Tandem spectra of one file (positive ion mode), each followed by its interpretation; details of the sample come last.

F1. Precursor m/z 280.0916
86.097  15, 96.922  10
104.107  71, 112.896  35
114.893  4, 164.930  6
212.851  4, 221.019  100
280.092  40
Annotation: Glycero-3-phosphocholine, C[N+](C)(C)CCOP(=O)([O-])OCC(O)CO; C8H20NO6P, [M+Na]+. No standard was run. Class: Glycerophospholipids. Confidence 0.95. Retention time: 0.3 min.
Peak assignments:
- 86.097 C5H12N+ (loss of C3H8NaO6P)
- 104.107 C5H14NO+ choline
- 221.019 C5H11NaO6P+ (loss of C3H9N)
- 280.092 C8H20NNaO6P+ precursor
Possible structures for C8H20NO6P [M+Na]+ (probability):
- Glycero-3-phosphocholine, C[N+](C)(C)CCOP(=O)([O-])OCC(O)CO: 95%
- none of these: 5%

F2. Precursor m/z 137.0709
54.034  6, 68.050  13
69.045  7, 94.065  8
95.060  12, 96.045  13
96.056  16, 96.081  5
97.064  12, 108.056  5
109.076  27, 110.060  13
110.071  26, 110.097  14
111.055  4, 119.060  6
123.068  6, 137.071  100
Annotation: The ion is C7H9N2O+. Confidence 0.99. Retention time: 11.7 min.
Peak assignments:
- 54.034 C3H4N+ (loss of C4H5NO)
- 68.050 C4H6N+ (loss of C3H3NO)
- 69.045 C3H5N2+ (loss of C4H4O)
- 94.065 C6H8N+ (loss of HNCO)
- 95.060 C5H7N2+ (loss of C2H2O)
- 96.045 C5H6NO+ (loss of C2H3N)
- 97.064 C6H9O+ (loss of CN2)
- 109.076 C6H9N2+ (loss of CO)
- 110.060 C6H8NO+ (loss of HCN)
- 111.055 C5H7N2O+ (loss of C2H2)
- 119.060 C7H7N2+ (loss of H2O)
- 137.071 C7H9N2O+ precursor

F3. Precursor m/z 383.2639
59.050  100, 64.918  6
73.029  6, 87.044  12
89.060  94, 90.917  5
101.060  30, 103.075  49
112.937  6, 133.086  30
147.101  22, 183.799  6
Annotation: Ion C18H39O8+, likely [M+H]+ of C18H38O8; structure open. Class: Organooxygen compounds. Confidence 0.97. Retention time: 3.3 min.
Peak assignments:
- 59.050 C3H7O+
- 73.029 C3H5O2+
- 87.044 C4H7O2+
- 89.060 C4H9O2+
- 101.060 C5H9O2+
- 103.075 C5H11O2+
- 133.086 C6H13O3+
- 147.101 C7H15O3+

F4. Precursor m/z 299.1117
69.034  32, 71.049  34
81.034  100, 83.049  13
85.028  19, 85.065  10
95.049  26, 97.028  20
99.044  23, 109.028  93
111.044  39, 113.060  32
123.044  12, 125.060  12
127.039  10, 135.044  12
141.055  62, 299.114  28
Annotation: Best ion formula, uncertain: C14H19O7+. Confidence 0.56. Retention time: 5.3 min.
Peak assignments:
- 69.034 C4H5O+
- 71.049 C4H7O+
- 81.034 C5H5O+
- 83.049 C5H7O+
- 85.028 C4H5O2+
- 85.065 C5H9O+
- 95.049 C6H7O+
- 97.028 C5H5O2+
- 99.044 C5H7O2+
- 109.028 C6H5O2+ (loss of C8H14O5)
- 111.044 C6H7O2+ (loss of C8H12O5)
- 113.060 C6H9O2+ (loss of C8H10O5)
- 123.044 C7H7O2+ (loss of C7H12O5)
- 125.060 C7H9O2+ (loss of C7H10O5)
- 127.039 C6H7O3+ (loss of C8H12O4)
- 135.044 C8H7O2+ (loss of C6H12O5)
- 141.055 C7H9O3+ (loss of C7H10O4)
- 299.114 C14H19O7+ precursor

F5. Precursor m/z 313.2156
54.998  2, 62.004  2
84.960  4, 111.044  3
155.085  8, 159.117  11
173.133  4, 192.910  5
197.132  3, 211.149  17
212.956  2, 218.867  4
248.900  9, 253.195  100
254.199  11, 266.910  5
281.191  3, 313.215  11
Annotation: The ion is C21H29O2+. Class: Prenol lipids. Confidence 1.00. Retention time: 6.7 min.
Peak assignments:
- 155.085 C12H11+ (loss of C9H18O2)
- 159.117 C12H15+ (loss of C9H14O2)
- 211.149 C16H19+ (loss of C5H10O2)
- 253.195 C19H25+ (loss of C2H4O2)
- 313.215 C21H29O2+ precursor

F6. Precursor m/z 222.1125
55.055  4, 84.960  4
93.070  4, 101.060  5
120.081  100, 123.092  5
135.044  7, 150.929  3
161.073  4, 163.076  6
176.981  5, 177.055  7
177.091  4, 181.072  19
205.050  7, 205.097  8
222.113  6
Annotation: Ion C12H16NO3+, likely [M+H]+ of C12H15NO3; structure open. Confidence 0.90. Retention time: 0.6 min.
Peak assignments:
- 55.055 C4H7+ (loss of C8H9NO3)
- 101.060 C5H9O2+ (loss of C7H7NO)
- 120.081 C8H10N+ (loss of C4H6O3)
- 135.044 C8H7O2+ (loss of C4H9NO)
- 163.076 C10H11O2+ (loss of C2H5NO)
- 177.055 C10H9O3+ (loss of C2H7N)
- 222.113 C12H16NO3+ precursor

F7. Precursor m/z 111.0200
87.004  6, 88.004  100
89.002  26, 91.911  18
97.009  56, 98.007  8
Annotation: No confident match or formula. Retention time: 10.6 min.

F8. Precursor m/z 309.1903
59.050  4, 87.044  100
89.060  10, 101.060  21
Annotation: Best ion formula, uncertain: C14H29O7+. This ion alone may not settle the call. Confidence 0.70. Retention time: 3.1 min.
Peak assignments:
- 59.050 C3H7O+
- 87.044 C4H7O2+
- 89.060 C4H9O2+
- 101.060 C5H9O2+

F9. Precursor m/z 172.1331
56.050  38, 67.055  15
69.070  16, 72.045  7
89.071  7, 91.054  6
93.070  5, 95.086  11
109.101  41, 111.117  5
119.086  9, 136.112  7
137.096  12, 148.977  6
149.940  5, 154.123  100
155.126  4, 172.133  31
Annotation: Ion C9H18NO2+, likely [M+H]+ of C9H17NO2; structure open. Confidence 0.76. Retention time: 2.6 min.
Peak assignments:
- 56.050 C3H6N+ (loss of C6H12O2)
- 67.055 C5H7+ (loss of C4H11NO2)
- 69.070 C5H9+ (loss of C4H9NO2)
- 72.045 C3H6NO+ (loss of C6H12O)
- 91.054 C7H7+ (loss of C2H11NO2)
- 93.070 C7H9+ (loss of C2H9NO2)
- 95.086 C7H11+ (loss of C2H7NO2)
- 109.101 C8H13+ (loss of CH5NO2)
- 111.117 C8H15+ (loss of CH3NO2)
- 119.086 C9H11+ (loss of 2 H2O + NH3)
- 136.112 C9H14N+ (loss of 2 H2O)
- 137.096 C9H13O+ (loss of H2O + NH3)
- 154.123 C9H16NO+ (loss of H2O)
- 172.133 C9H18NO2+ precursor

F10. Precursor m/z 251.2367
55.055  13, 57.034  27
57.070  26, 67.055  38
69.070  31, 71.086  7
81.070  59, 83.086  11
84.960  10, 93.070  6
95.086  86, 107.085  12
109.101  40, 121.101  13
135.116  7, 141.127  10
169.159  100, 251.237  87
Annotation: The ion is C17H31O+. Class: Organooxygen compounds. Confidence 1.00. Retention time: 6.9 min.
Peak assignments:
- 55.055 C4H7+ (loss of C13H24O)
- 57.034 C3H5O+ (loss of C14H26)
- 57.070 C4H9+ (loss of C13H22O)
- 67.055 C5H7+ (loss of C12H24O)
- 69.070 C5H9+ (loss of C12H22O)
- 71.086 C5H11+ (loss of C12H20O)
- 81.070 C6H9+ (loss of C11H22O)
- 83.086 C6H11+ (loss of C11H20O)
- 93.070 C7H9+ (loss of C10H22O)
- 95.086 C7H11+ (loss of C10H20O)
- 107.085 C8H11+ (loss of C9H20O)
- 109.101 C8H13+ (loss of C9H18O)
- 121.101 C9H13+ (loss of C8H18O)
- 135.116 C10H15+ (loss of C7H16O)
- 141.127 C9H17O+ (loss of C8H14)
- 169.159 C11H21O+ (loss of C6H10)
- 251.237 C17H31O+ precursor

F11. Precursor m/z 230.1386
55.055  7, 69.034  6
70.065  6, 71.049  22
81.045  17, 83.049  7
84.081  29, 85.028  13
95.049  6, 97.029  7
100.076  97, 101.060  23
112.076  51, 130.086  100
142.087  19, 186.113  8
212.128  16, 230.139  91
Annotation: The ion is C11H20NO4+. Confidence 1.00. Retention time: 0.4 min.
Peak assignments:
- 55.055 C4H7+ (loss of C7H13NO4)
- 69.034 C4H5O+ (loss of C7H15NO3)
- 70.065 C4H8N+ (loss of C7H12O4)
- 71.049 C4H7O+ (loss of C7H13NO3)
- 83.049 C5H7O+ (loss of C6H13NO3)
- 84.081 C5H10N+ (loss of C6H10O4)
- 85.028 C4H5O2+ (loss of C7H15NO2)
- 95.049 C6H7O+ (loss of C5H13NO3)
- 97.029 C5H5O2+ (loss of C6H15NO2)
- 100.076 C5H10NO+ (loss of C6H10O3)
- 101.060 C5H9O2+ (loss of C6H11NO2)
- 112.076 C6H10NO+ (loss of C5H10O3)
- 130.086 C6H12NO2+ (loss of C5H8O2)
- 142.087 C7H12NO2+ (loss of C4H8O2)
- 186.113 C9H16NO3+ (loss of C2H4O)
- 212.128 C11H18NO3+ (loss of H2O)
- 230.139 C11H20NO4+ precursor

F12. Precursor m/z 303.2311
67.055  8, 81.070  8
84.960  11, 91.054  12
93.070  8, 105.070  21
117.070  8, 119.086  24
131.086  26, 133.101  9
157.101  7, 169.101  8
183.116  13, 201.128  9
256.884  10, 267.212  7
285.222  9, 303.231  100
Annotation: The ion is C20H31O2+. Confidence 1.00. Retention time: 6.6 min.
Peak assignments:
- 67.055 C5H7+
- 81.070 C6H9+
- 91.054 C7H7+
- 93.070 C7H9+
- 105.070 C8H9+ (loss of C12H22O2)
- 117.070 C9H9+ (loss of C11H22O2)
- 119.086 C9H11+ (loss of C11H20O2)
- 131.086 C10H11+ (loss of C10H20O2)
- 133.101 C10H13+ (loss of C10H18O2)
- 157.101 C12H13+ (loss of C8H18O2)
- 201.128 C14H17O+ (loss of C6H14O)
- 267.212 C20H27+ (loss of 2 H2O)
- 285.222 C20H29O+ (loss of H2O)
- 303.231 C20H31O2+ precursor

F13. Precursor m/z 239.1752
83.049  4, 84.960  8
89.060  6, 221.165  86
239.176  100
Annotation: The ion is C13H23N2O2+. Confidence 0.98. Retention time: 3.0 min.
Peak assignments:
- 83.049 C5H7O+ (loss of C8H16N2O)
- 221.165 C13H21N2O+ (loss of H2O)
- 239.176 C13H23N2O2+ precursor

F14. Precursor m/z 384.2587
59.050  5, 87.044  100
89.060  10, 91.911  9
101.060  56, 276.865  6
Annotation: Ion C17H38NO8+, likely [M+NH4]+ of C17H34O8; structure open. Confidence 0.99. Retention time: 3.6 min.
Peak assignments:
- 59.050 C3H7O+
- 87.044 C4H7O2+
- 89.060 C4H9O2+
- 101.060 C5H9O2+
Possible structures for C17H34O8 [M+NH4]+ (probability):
- CC(=O)OCCOCCOCCOCCOCCOCCOC(C)C: 18%
- none of these: 82%

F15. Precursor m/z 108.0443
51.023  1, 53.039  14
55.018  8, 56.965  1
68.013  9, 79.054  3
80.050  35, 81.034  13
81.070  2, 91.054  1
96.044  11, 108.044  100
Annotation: The ion is C6H6NO+. Confidence 0.99. Retention time: 0.3 min.
Peak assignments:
- 53.039 C4H5+ (loss of C2HNO)
- 55.018 C3H3O+ (loss of C3H3N)
- 68.013 C3H2NO+ (loss of C3H4)
- 80.050 C5H6N+ (loss of CO)
- 81.034 C5H5O+ (loss of HCN)
- 108.044 C6H6NO+ precursor

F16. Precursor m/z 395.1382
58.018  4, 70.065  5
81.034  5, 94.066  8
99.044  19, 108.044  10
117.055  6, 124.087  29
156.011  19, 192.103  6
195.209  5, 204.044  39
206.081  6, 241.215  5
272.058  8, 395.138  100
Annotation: Ion C17H23N4O5S+, likely [M+H]+ of C17H22N4O5S; structure open. Class: Benzene and substituted derivatives. Confidence 0.96. Retention time: 2.4 min.
Peak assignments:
- 70.065 C4H8N+
- 81.034 C5H5O+
- 94.066 C6H8N+
- 99.044 C5H7O2+
- 108.044 C6H6NO+
- 117.055 C5H9O3+
- 124.087 C6H10N3+
- 156.011 C6H6NO2S+
- 192.103 C11H14NO2+
- 206.081 C11H12NO3+ (loss of C6H11N3O2S)
- 272.058 C11H14NO5S+ (loss of C6H9N3)
- 395.138 C17H23N4O5S+ precursor

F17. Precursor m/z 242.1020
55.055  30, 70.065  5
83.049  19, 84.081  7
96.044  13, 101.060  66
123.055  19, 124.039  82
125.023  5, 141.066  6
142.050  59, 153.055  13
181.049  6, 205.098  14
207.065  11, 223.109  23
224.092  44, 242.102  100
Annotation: Ion C11H16NO5+, likely [M+H]+ of C11H15NO5; structure open. Confidence 0.90. Retention time: 0.5 min.
Peak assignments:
- 55.055 C4H7+ (loss of C7H9NO5)
- 70.065 C4H8N+ (loss of C7H8O5)
- 83.049 C5H7O+ (loss of C6H9NO4)
- 84.081 C5H10N+ (loss of C6H6O5)
- 96.044 C5H6NO+ (loss of C6H10O4)
- 101.060 C5H9O2+ (loss of C6H7NO3)
- 124.039 C6H6NO2+ (loss of C5H10O3)
- 125.023 C6H5O3+ (loss of C5H11NO2)
- 142.050 C6H8NO3+ (loss of C5H8O2)
- 153.055 C8H9O3+ (loss of C3H7NO2)
- 181.049 C9H9O4+ (loss of C2H7NO)
- 207.065 C11H11O4+ (loss of H2O + NH3)
- 224.092 C11H14NO4+ (loss of H2O)
- 242.102 C11H16NO5+ precursor

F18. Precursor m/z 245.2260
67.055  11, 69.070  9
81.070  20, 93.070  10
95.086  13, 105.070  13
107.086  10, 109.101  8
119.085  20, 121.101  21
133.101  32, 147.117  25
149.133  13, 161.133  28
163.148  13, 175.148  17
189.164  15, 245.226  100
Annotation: The ion is C18H29+. Confidence 1.00. Retention time: 6.5 min.
Peak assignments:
- 67.055 C5H7+ (loss of C13H22)
- 69.070 C5H9+ (loss of C13H20)
- 81.070 C6H9+ (loss of C12H20)
- 93.070 C7H9+ (loss of C11H20)
- 95.086 C7H11+ (loss of C11H18)
- 105.070 C8H9+ (loss of C10H20)
- 107.086 C8H11+ (loss of C10H18)
- 109.101 C8H13+ (loss of C10H16)
- 119.085 C9H11+ (loss of C9H18)
- 121.101 C9H13+ (loss of C9H16)
- 133.101 C10H13+ (loss of C8H16)
- 147.117 C11H15+ (loss of C7H14)
- 149.133 C11H17+ (loss of C7H12)
- 161.133 C12H17+ (loss of C6H12)
- 163.148 C12H19+ (loss of C6H10)
- 175.148 C13H19+ (loss of C5H10)
- 189.164 C14H21+ (loss of C4H8)
- 245.226 C18H29+ precursor

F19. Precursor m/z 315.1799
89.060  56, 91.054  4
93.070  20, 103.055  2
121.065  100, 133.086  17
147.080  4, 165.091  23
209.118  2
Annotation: The ion is C16H27O6+. Class: Phenol ethers. Confidence 1.00. Retention time: 3.8 min.
Peak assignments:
- 89.060 C4H9O2+
- 93.070 C7H9+
- 121.065 C8H9O+ (loss of C8H18O5)
- 133.086 C6H13O3+ (loss of C10H14O3)
- 165.091 C10H13O2+ (loss of C6H14O4)

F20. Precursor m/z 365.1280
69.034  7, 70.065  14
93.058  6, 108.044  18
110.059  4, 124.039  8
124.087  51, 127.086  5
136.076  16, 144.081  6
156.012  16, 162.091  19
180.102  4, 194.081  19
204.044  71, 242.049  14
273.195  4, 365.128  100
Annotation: Ion C16H21N4O4S+, likely [M+H]+ of C16H20N4O4S; structure open. Class: Benzene and substituted derivatives. Confidence 0.98. Retention time: 2.8 min.
Peak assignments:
- 69.034 C4H5O+
- 70.065 C4H8N+
- 108.044 C6H6NO+
- 110.059 C6H8NO+
- 124.039 C6H6NO2+
- 124.087 C6H10N3+
- 127.086 C6H11N2O+
- 136.076 C8H10NO+
- 144.081 C10H10N+
- 156.012 C6H6NO2S+
- 162.091 C10H12NO+
- 180.102 C10H14NO2+ (loss of C6H7N3O2S)
- 194.081 C10H12NO3+ (loss of C6H9N3OS)
- 242.049 C10H12NO4S+ (loss of C6H9N3)
- 365.128 C16H21N4O4S+ precursor

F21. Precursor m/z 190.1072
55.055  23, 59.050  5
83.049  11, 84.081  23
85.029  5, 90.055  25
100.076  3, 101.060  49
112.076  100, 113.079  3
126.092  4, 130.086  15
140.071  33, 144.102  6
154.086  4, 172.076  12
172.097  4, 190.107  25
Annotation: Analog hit: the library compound | CC(NCCCC(=O)O)C(=O)O | [M+H]+ | delta +14.0157 | +CH2. So [M+H]+ of C8H15NO4. The formula is firmer than the structure. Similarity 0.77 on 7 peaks. Retention time: 0.4 min.
Peak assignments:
- 83.049 C5H7O+ (loss of C3H9NO3)
- 84.081 C5H10N+ (loss of C3H6O4)
- 90.055 C3H8NO2+ (loss of C5H8O2)
- 101.060 C5H9O2+ (loss of C3H7NO2)
- 112.076 C6H10NO+ (loss of C2H6O3)
- 126.092 C7H12NO+ (loss of CH2O2 + H2O)
- 130.086 C6H12NO2+ (loss of C2H4O2)
- 140.071 C7H10NO2+ (loss of CH6O2)
- 144.102 C7H14NO2+ (loss of CH2O2)
- 154.086 C8H12NO2+ (loss of 2 H2O)
- 172.097 C8H14NO3+ (loss of H2O)
- 190.107 C8H16NO4+ precursor

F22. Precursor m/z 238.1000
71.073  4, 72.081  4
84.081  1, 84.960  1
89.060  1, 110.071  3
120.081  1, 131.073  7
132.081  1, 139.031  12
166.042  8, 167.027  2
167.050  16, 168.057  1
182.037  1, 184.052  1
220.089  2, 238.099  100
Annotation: The ion is C13H17ClNO+. Class: Oxazinanes. Confidence 1.00. Retention time: 2.8 min.
Peak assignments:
- 72.081 C4H10N+ (loss of C9H7ClO)
- 84.081 C5H10N+ (loss of C8H7ClO)
- 120.081 C8H10N+ (loss of C5H7ClO)
- 131.073 C9H9N+•
- 132.081 C9H10N+ (loss of C4H7ClO)
- 139.031 C8H8Cl+ (loss of C5H9NO)
- 166.042 C9H9ClN+ (loss of C4H8O)
- 167.027 C9H8ClO+ (loss of C4H9N)
- 167.050 C9H10ClN+•
- 168.057 C9H11ClN+ (loss of C4H6O)
- 182.037 C9H9ClNO+ (loss of C4H8)
- 184.052 C9H11ClNO+ (loss of C4H6)
- 220.089 C13H15ClN+ (loss of H2O)
- 238.099 C13H17ClNO+ precursor

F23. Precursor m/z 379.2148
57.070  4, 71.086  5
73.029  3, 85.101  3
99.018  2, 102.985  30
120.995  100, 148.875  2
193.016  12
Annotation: Ion C18H35O6S+, likely [M+H]+ of C18H34O6S; structure open. Class: Carboxylic acids and derivatives. Confidence 0.91. Retention time: 7.0 min.
Peak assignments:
- 71.086 C5H11+
- 102.985 C3H3O2S+
- 120.995 C3H5O3S+
- 193.016 C6H9O5S+ (loss of C12H26O)
Possible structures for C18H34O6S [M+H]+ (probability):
- CCCCCCCCCCCCOC(=O)CCS(=O)(=O)CCC(=O)O (in silico): 22%
- none of these: 78%

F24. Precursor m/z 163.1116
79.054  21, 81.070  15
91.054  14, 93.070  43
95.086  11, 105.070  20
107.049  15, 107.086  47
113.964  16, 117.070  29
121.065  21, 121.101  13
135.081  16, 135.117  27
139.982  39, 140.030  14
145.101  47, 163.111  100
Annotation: The ion is C11H15O+. Confidence 1.00. Retention time: 3.9 min.
Peak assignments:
- 79.054 C6H7+ (loss of C5H8O)
- 81.070 C6H9+ (loss of C5H6O)
- 91.054 C7H7+ (loss of C4H8O)
- 93.070 C7H9+ (loss of C4H6O)
- 95.086 C7H11+ (loss of C4H4O)
- 105.070 C8H9+ (loss of C3H6O)
- 107.049 C7H7O+ (loss of C4H8)
- 107.086 C8H11+ (loss of C3H4O)
- 117.070 C9H9+ (loss of C2H6O)
- 121.065 C8H9O+ (loss of C3H6)
- 121.101 C9H13+ (loss of C2H2O)
- 135.081 C9H11O+ (loss of C2H4)
- 135.117 C10H15+ (loss of CO)
- 145.101 C11H13+ (loss of H2O)
- 163.111 C11H15O+ precursor

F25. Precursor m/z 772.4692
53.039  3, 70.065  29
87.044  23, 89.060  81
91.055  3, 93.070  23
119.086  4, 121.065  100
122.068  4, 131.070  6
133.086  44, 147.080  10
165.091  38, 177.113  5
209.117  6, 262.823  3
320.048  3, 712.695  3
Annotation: The ion is C36H70NO16+. Class: Phenol ethers. Confidence 0.98. Retention time: 4.4 min.
Peak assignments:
- 87.044 C4H7O2+
- 89.060 C4H9O2+
- 93.070 C7H9+
- 121.065 C8H9O+
- 131.070 C6H11O3+
- 133.086 C6H13O3+
- 147.080 C10H11O+
- 165.091 C10H13O2+
- 177.113 C8H17O4+
- 209.117 C12H17O3+

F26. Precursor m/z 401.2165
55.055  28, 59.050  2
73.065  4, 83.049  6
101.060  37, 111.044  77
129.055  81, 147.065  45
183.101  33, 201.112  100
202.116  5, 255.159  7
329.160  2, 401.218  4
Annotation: The ion is C20H33O8+. Class: Carboxylic acids and derivatives. Confidence 1.00. Retention time: 5.4 min.
Peak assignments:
- 55.055 C4H7+
- 73.065 C4H9O+
- 83.049 C5H7O+
- 101.060 C5H9O2+
- 111.044 C6H7O2+
- 129.055 C6H9O3+
- 147.065 C6H11O4+
- 183.101 C10H15O3+
- 201.112 C10H17O4+
- 255.159 C14H23O4+ (loss of C6H10O4)
- 401.218 C20H33O8+ precursor

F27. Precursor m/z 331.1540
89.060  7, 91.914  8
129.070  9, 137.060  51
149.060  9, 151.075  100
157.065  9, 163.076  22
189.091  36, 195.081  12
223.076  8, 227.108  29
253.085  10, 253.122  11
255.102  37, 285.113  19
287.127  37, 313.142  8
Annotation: The ion is C19H23O5+. Confidence 1.00. Retention time: 3.6 min.
Peak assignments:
- 129.070 C10H9+
- 137.060 C8H9O2+ (loss of C11H14O3)
- 149.060 C9H9O2+ (loss of C10H14O3)
- 151.075 C9H11O2+ (loss of C10H12O3)
- 157.065 C11H9O+ (loss of C8H14O4)
- 163.076 C10H11O2+ (loss of C9H12O3)
- 189.091 C12H13O2+ (loss of C7H10O3)
- 195.081 C14H11O+ (loss of C5H12O4)
- 227.108 C15H15O2+ (loss of C4H8O3)
- 253.085 C16H13O3+ (loss of C3H10O2)
- 253.122 C17H17O2+ (loss of C2H6O3)
- 255.102 C16H15O3+ (loss of C3H8O2)
- 285.113 C17H17O4+ (loss of C2H6O)
- 287.127 C17H19O4+ (loss of C2H4O)

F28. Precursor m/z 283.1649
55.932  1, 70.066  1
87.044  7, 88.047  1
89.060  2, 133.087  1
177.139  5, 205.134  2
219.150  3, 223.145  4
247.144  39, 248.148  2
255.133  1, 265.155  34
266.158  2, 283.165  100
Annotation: Ion C14H23N2O4+, likely [M+H]+ of C14H22N2O4; structure open. Confidence 0.86. Retention time: 2.4 min.
Peak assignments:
- 87.044 C4H7O2+ (loss of C10H16N2O2)
- 177.139 C11H17N2+ (loss of C3H6O4)
- 205.134 C12H17N2O+ (loss of C2H6O3)
- 219.150 C13H19N2O+ (loss of CH2O2 + H2O)
- 223.145 C12H19N2O2+ (loss of C2H4O2)
- 247.144 C14H19N2O2+ (loss of 2 H2O)
- 265.155 C14H21N2O3+ (loss of H2O)
- 283.165 C14H23N2O4+ precursor

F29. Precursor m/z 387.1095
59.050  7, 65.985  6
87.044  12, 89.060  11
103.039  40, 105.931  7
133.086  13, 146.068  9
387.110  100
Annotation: Ion C16H20N4NaO4S+, likely [M+Na]+ of C16H20N4O4S; structure open. Class: Benzene and substituted derivatives. This ion alone may not settle the call. Confidence 0.92. Retention time: 2.9 min.
Peak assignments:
- 59.050 C3H7O+
- 87.044 C4H7O2+
- 103.039 C4H7O3+
- 146.068 C6H9N3Na+
- 387.110 C16H20N4NaO4S+ precursor

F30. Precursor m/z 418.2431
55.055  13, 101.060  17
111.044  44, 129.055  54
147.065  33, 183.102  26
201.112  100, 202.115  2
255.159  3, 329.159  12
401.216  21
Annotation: Formula C20H32O8, ion [M+NH4]+. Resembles (AA-BD)2 cylic (C1CCC(=O)OCCCCOC(=O)CCCCC(=O)OCCCCOC(=O)C1) but not peak for peak; possibly an isomer. Retention time: 5.4 min.
Peak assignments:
- 55.055 C4H7+
- 101.060 C5H9O2+
- 111.044 C6H7O2+
- 129.055 C6H9O3+
- 147.065 C6H11O4+
- 183.102 C10H15O3+
- 201.112 C10H17O4+
- 255.159 C14H23O4+ (loss of C6H13NO4)
- 401.216 C20H33O8+ (loss of NH3)

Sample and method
Species: Homo sapiens
Acquired on: Q Exactive
Time: 10:00 h
Material: saliva
Extract: 80% methanol
Project: SEED - Saliva Dataset
Accession: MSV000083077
